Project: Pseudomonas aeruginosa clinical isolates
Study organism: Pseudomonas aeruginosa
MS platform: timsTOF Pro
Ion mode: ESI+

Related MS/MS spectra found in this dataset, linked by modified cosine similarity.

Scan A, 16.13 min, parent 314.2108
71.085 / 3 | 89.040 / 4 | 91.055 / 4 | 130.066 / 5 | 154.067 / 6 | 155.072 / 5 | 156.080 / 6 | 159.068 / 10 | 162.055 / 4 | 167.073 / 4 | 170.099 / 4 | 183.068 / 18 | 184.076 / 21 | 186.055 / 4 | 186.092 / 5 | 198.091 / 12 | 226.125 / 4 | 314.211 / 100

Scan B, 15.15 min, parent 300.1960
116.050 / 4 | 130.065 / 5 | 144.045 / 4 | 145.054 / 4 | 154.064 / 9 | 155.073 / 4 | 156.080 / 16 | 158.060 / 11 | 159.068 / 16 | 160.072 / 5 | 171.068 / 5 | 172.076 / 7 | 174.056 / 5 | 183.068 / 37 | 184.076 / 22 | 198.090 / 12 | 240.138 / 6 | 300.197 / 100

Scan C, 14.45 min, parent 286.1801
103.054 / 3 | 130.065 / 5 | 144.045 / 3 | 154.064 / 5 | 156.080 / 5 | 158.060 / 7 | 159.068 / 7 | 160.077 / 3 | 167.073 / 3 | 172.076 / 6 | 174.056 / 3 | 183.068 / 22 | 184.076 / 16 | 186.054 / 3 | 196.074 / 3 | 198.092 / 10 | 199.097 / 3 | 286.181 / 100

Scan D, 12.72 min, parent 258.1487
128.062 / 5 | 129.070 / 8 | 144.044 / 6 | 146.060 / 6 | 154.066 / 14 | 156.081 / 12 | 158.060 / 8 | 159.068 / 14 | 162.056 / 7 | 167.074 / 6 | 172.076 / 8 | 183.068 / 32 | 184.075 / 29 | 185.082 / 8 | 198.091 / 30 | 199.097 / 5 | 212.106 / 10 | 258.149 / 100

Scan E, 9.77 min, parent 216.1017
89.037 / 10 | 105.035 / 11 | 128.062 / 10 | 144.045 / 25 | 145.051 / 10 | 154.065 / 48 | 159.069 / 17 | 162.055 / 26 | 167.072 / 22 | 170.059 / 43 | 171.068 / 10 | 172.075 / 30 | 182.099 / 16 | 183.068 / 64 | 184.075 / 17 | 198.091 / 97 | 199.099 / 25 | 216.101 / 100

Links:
C - D: 28.031 (+C2H4)
B - C: 14.016 (+CH2)
A - C: 28.031 (+C2H4)
D - E: 42.047 (+C3H6)

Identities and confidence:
C: [M+H]+ of C18H23NO2; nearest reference CCCCCC=CCc1c(C)c(O)c2ccccc2[n+]1[O-], or a close isomer.
D: analog of C with -C2H4: C16H19NO2 as [M+H]+ (level 3).
B: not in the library; C19H25NO2 as [M+H]+, related to C by +CH2. Probably one more CH2 (methylated form or homolog); the site is not known.
A: C +C2H4, so C20H27NO2 as [M+H]+; structure inferred from the neighbour only.
E: Likely formula C13H13NO2 ([M+H]+, ion C13H14NO2+).
